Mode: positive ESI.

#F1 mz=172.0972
[55.0548:156] <C4H7+ loss of C4H7NO3>
[70.0656:87] <C4H8N+ loss of C4H6O3>
[71.0496:57] <C4H7O+ loss of C4H7NO2>
[72.0448:298] <C3H6NO+ loss of C5H8O2>
[72.0812:59] <C4H10N+ loss of C4H4O3>
[83.0494:78] <C5H7O+ loss of C3H7NO2>
[84.0810:66] <C5H10N+ loss of C3H4O3>
[86.0967:377] <C5H12N+ loss of C3H2O3>
[89.9401:40]
[98.0602:50] <C5H8NO+ loss of C3H6O2>
[98.0966:136] <C6H12N+ loss of C2H2O3>
[100.0759:153] <C5H10NO+ loss of C3H4O2>
[101.0600:313] <C5H9O2+ loss of C3H5NO>
[111.0444:64] <C6H7O2+ loss of C2H7NO>
[126.0554:88] <C6H8NO2+ loss of C2H6O>
[126.0918:999] <C7H12NO+ loss of CH2O2>
[127.0394:114] <C6H7O3+ loss of C2H7N>
[127.0871:55]
[127.0951:78]
[128.0710:57] <C6H10NO2+ loss of C2H4O>
[128.1074:50] <C7H14NO+ loss of CO2>
[130.9669:139]
[137.0603:43] <C8H9O2+ loss of H2O + NH3>
[143.1184:67]
[144.1024:415] <C7H14NO2+ loss of CO>
[148.9774:115]
[154.0866:87] <C8H12NO2+ loss of H2O>
[156.1387:82]
[172.0972:417] <precursor>
Result: The ion is C8H14NO3+. (p = 0.99).

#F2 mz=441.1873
[70.0656:97] <C4H8N+>
[84.0811:57] <C5H10N+>
[98.0603:42] <C5H8NO+>
[120.0811:639] <C8H10N+>
[121.0845:69]
[126.0554:138] <C6H8NO2+>
[138.0555:999] <C7H8NO2+>
[139.0586:67]
[144.0659:171] <C6H10NO3+>
[166.0866:636] <C9H12NO2+>
[167.0899:92]
[168.0658:301] <C8H10NO3+>
[186.0767:361] <C8H12NO4+>
[244.1296:96]
[276.1081:401] <C11H18NO7+ loss of C9H11NO2>
[277.1115:65]
Result: Likely formula C20H28N2O9 ([M+H]+, ion C20H29N2O9+). (p = 0.98).

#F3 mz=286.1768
[70.0655:999] <C4H8N+>
[71.0689:60]
[72.0812:334] <C4H10N+>
[82.0654:41] <C5H8N+>
[84.0445:41] <C4H6NO+>
[84.0810:138] <C5H10N+>
[86.0966:632] <C5H12N+>
[112.0508:58] <C4H6N3O+ loss of C9H18O3>
[116.0711:45] <C5H10NO2+ loss of C8H14N2O2>
[118.0866:49] <C5H12NO2+ loss of C8H12N2O2>
[128.0710:53] <C6H10NO2+ loss of C7H14N2O2>
[129.1026:82] <C6H13N2O+ loss of C7H11NO3>
[130.0867:42] <C6H12NO2+ loss of C7H12N2O2>
[141.1027:411] <C7H13N2O+ loss of C6H11NO3>
[142.0867:659] <C7H12NO2+ loss of C6H12N2O2>
[144.1024:61] <C7H14NO2+ loss of C6H10N2O2>
[154.0615:76] <C6H8N3O2+ loss of C7H16O2>
[169.0975:251] <C8H13N2O2+ loss of C5H11NO2>
[175.1082:91] <C7H15N2O3+ loss of C6H9NO>
[185.1655:325] <C10H21N2O+ loss of C3H3NO3>
[187.1087:41] <C8H15N2O3+ loss of C5H9NO>
[211.1080:65] <C10H15N2O3+ loss of C3H9NO>
[213.1603:99] <C11H21N2O2+ loss of C2H3NO2>
[215.1395:711] <C10H19N2O3+ loss of C3H5NO>
[216.1434:83]
[227.1395:74] <C11H19N2O3+ loss of C2H5NO>
[269.1136:133]
[286.1766:139] <precursor>
Result: Likely formula C13H23N3O4 ([M+H]+, ion C13H24N3O4+). (p = 0.93).

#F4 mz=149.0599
[56.0501:87]
[79.0545:389] <C6H7+ loss of C3H2O2>
[84.0446:775]
[85.0480:80]
[93.0701:78] <C7H9+ loss of C2O2>
[102.0552:259]
[103.0545:999] <C8H7+ loss of CH2O2>
[104.0531:68]
[104.0578:93]
[107.0494:533] <C7H7O+ loss of C2H2O>
[108.0527:42]
[121.0652:54] <C8H9O+ loss of CO>
[128.0197:53]
[130.0504:207]
[131.0496:109] <C9H7O+ loss of H2O>
[133.0323:50]
[149.0599:40] <precursor>
Result: The ion is C9H9O2+. May be an in-source fragment. (p = 1.00).

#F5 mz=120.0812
[91.0544:18] <C7H7+ loss of CH3N>
[93.0701:73] <C7H9+ loss of HCN>
[103.0545:210] <C8H7+ loss of NH3>
[104.0578:18]
[120.0812:999] <precursor>
Result: The ion is C8H10N+. (p = 1.00).

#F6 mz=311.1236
[70.0655:118]
[72.0812:43]
[84.0446:511] <C4H6NO+>
[84.0810:198] <C5H10N+>
[86.0967:84] <C5H12N+>
[102.0552:123] <C4H8NO2+ from *C(N)CCC(=O)O>
[107.0494:63] <C7H7O+ hydroxybenzyl>
[110.0716:68]
[116.0709:44] <C5H10NO2+ loss of C9H9NO4>
[120.0812:184] <C8H10N+ phenylalanine immonium>
[122.0717:88]
[123.0444:45] <C7H7O2+ loss of C7H12N2O4>
[129.1027:43] <C6H13N2O+ loss of C8H6O5>
[130.0868:73]
[136.0762:999] <C8H10NO+ tyrosine immonium>
[137.0795:90]
[153.0662:59] <C7H9N2O2+ loss of C7H10O4>
[165.0550:425] <C9H9O3+ from *C(Cc1ccc(O)cc1)C(=O)O>
[166.0531:43]
[166.0866:101] <C9H12NO2+ loss of C5H7NO4>
[182.0818:872] <C9H12NO3+ from *NC(Cc1ccc(O)cc1)C(=O)O>
[183.0851:95]
[202.0870:94] <C12H12NO2+ loss of C2H7NO4>
[247.1081:734] <C13H15N2O3+ loss of CH2O2 + H2O>
[248.1118:120]
[293.1136:440] <C14H17N2O5+ loss of H2O>
[294.1168:79]
[311.1227:51] <precursor>
Result: alpha-Glutamyl-Tyrosine, C14H18N2O6, [M+H]+, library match (level 2). SMILES NC(CCC(=O)O)C(=O)NC(Cc1ccc(O)cc1)C(=O)O. Belongs to Carboxylic acids and derivatives. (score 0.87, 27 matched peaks).

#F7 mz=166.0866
[120.0811:999] <C8H10N+ loss of CH2O2>
[121.0843:96]
Result: The ion is C9H12NO2+. (p = 1.00).
Candidates, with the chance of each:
Cinnamic acid, O=C(O)C=Cc1ccccc1 as [M+NH4]+ 0.30
Phenylalanine, NC(Cc1ccccc1)C(=O)O as [M+H]+ 0.14
something else 0.56

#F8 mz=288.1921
[70.0655:152] <C4H8N+>
[72.0811:663] <C4H10N+>
[74.0604:54] <C3H8NO+>
[75.0556:46] <C2H7N2O+>
[84.0810:153] <C5H10N+>
[86.0966:999] <C5H12N+>
[87.0999:44]
[116.0709:51] <C5H10NO2+ loss of C8H16N2O2>
[120.0658:48] <C4H10NO3+ loss of C9H16N2O>
[129.1026:74] <C6H13N2O+ loss of C7H13NO3>
[130.0867:68] <C6H12NO2+ loss of C7H14N2O2>
[131.0820:41] <C5H11N2O2+ loss of C8H15NO2>
[142.0867:104] <C7H12NO2+ loss of C6H14N2O2>
[143.1183:322] <C7H15N2O+ loss of C6H11NO3>
[144.1024:99] <C7H14NO2+ loss of C6H12N2O2>
[171.1131:50] <C8H15N2O2+ loss of C5H11NO2>
[171.1495:78] <C9H19N2O+ loss of C4H7NO3>
[173.1288:177] <C8H17N2O2+ loss of C5H9NO2>
[175.1081:67] <C7H15N2O3+ loss of C6H11NO>
[185.1654:533] <C10H21N2O+ loss of C3H5NO3>
[186.1689:61]
[187.1446:78] <C9H19N2O2+ loss of C4H7NO2>
[189.1240:127] <C8H17N2O3+ loss of C5H9NO>
[213.1602:181] <C11H21N2O2+ loss of C2H5NO2>
Result: Likely formula C13H25N3O4 ([M+H]+, ion C13H26N3O4+). (p = 0.97).

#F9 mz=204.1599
[55.0548:62] <C4H7+ loss of C6H15NO3>
[58.0657:71] <C3H8N+ loss of C7H14O3>
[69.0703:40] <C5H9+ loss of C5H13NO3>
[72.0812:214] <C4H10N+ loss of C6H12O3>
[85.0763:43]
[86.0966:999] <C5H12N+ loss of C5H10O3>
[87.1000:204]
[100.0759:111] <C5H10NO+ loss of C5H12O2>
[101.0599:143] <C5H9O2+ loss of C5H13NO>
[106.0654:78] <C7H8N+ loss of C3H14O3>
[132.1024:780] <C6H14NO2+ loss of C4H8O>
[133.1057:203]
[140.0711:45]
[140.1075:110] <C8H14NO+ loss of C2H8O2>
[144.0659:97]
[157.1338:219]
[158.1178:403] <C8H16NO2+ loss of C2H6O>
[158.1370:74]
[160.0759:60]
[162.0552:101]
[168.1386:48] <C10H18NO+ loss of 2 H2O>
[186.1494:107] <C10H20NO2+ loss of H2O>
[204.1600:484] <precursor>
Result: Likely formula C10H21NO3 ([M+H]+, ion C10H22NO3+). (p = 0.94).

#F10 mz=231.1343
[70.0655:59] <C4H8N+ loss of C6H11NO4>
[74.0604:331] <C3H8NO+ loss of C7H11NO3>
[84.0810:65] <C5H10N+ loss of C5H9NO4>
[85.0762:55] <C4H9N2+ loss of C6H10O4>
[86.0966:97] <C5H12N+ loss of C5H7NO4>
[102.0552:44] <C4H8NO2+ loss of C6H11NO2>
[129.1026:64] <C6H13N2O+ loss of C4H6O3>
[132.1024:111] <C6H14NO2+ loss of C4H5NO2>
[139.1234:438] <C8H15N2+ loss of C2H4O4>
[140.1267:40]
[185.0927:78] <C8H13N2O3+ loss of C2H6O>
[185.1290:999] <C9H17N2O2+ loss of CH2O2>
[186.1130:258] <C9H16NO3+ loss of CH3NO>
[186.1322:96]
[187.1446:78] <C9H19N2O2+ loss of CO2>
[231.1342:208] <precursor>
Result: Likely formula C10H18N2O4 ([M+H]+, ion C10H19N2O4+). Likely class: Carboxylic acids and derivatives. (p = 0.98).
Candidates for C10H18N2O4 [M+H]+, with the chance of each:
CC(C)C(NN1CCCC1C(=O)O)C(=O)O 0.11
something else 0.89

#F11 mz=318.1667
[70.0655:94] <C4H8N+>
[72.0812:119] <C4H10N+>
[75.0556:62] <C2H7N2O+>
[84.0446:79] <C4H6NO+>
[84.0810:54] <C5H10N+>
[86.0966:999] <C5H12N+>
[87.0555:42] <C3H7N2O+>
[87.1000:56]
[100.0759:105] <C5H10NO+>
[102.0552:85] <C4H8NO2+>
[120.0811:47] <C8H10N+ loss of C5H14N2O6>
[130.0504:113] <C5H8NO3+ loss of C8H16N2O3>
[142.0867:51] <C7H12NO2+ loss of C6H12N2O4>
[143.1183:749] <C7H15N2O+ loss of C6H9NO5>
[144.1216:61]
[148.0609:352] <C5H10NO4+ loss of C8H14N2O2>
[157.1339:139] <C8H17N2O+ loss of C5H7NO5>
[171.1132:119] <C8H15N2O2+ loss of C5H9NO4>
[173.1290:394] <C8H17N2O2+ loss of C5H7NO4>
[174.1130:85] <C8H16NO3+ loss of C5H8N2O3>
[183.1134:52] <C9H15N2O2+ loss of C4H9NO4>
[185.1655:82] <C10H21N2O+ loss of C3H3NO5>
[187.1083:65] <C8H15N2O3+ loss of C5H9NO3>
[197.1292:80] <C10H17N2O2+ loss of C3H7NO4>
[200.1401:94] <C9H18N3O2+ loss of C4H6O4>
[201.1241:134] <C9H17N2O3+ loss of C4H7NO3>
[205.0824:40] <C7H13N2O5+ loss of C6H11NO>
[215.1394:43] <C10H19N2O3+ loss of C3H5NO3>
[229.1187:52] <C10H17N2O4+ loss of C3H7NO2>
Result: Likely formula C13H23N3O6 ([M+H]+, ion C13H24N3O6+). Likely class: Polypeptides. (p = 0.99).

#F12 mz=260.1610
[83.0606:399] <C4H7N2+ loss of C7H15NO4>
[84.0446:378] <C4H6NO+ loss of C7H16N2O3>
[86.0966:638] <C5H12N+ loss of C6H10N2O4>
[101.0712:75] <C4H9N2O+ loss of C7H13NO3>
[129.0662:239] <C5H9N2O2+ loss of C6H13NO2>
[132.1023:290] <C6H14NO2+ loss of C5H8N2O2>
[143.1183:72] <C7H15N2O+ loss of C4H7NO3>
[157.1338:68] <C8H17N2O+ loss of C3H5NO3>
[196.1452:227] <C10H18N3O+ loss of CH2O2 + H2O>
[197.1292:725] <C10H17N2O2+ loss of CH5NO2>
[198.1326:89]
[242.1502:999] <C11H20N3O3+ loss of H2O>
[243.1344:370] <C11H19N2O4+ loss of NH3>
[243.1536:137]
[244.1378:52]
Result: Likely formula C11H21N3O4 ([M+H]+, ion C11H22N3O4+). Likely class: Carboxylic acids and derivatives. (p = 1.00).
Candidates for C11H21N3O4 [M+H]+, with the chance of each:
Gln-Ile, CCC(C)C(NC(=O)C(N)CCC(N)=O)C(=O)O 0.10
Gln-Leu, CC(C)CC(NC(=O)C(N)CCC(N)=O)C(=O)O 0.06
something else 0.84
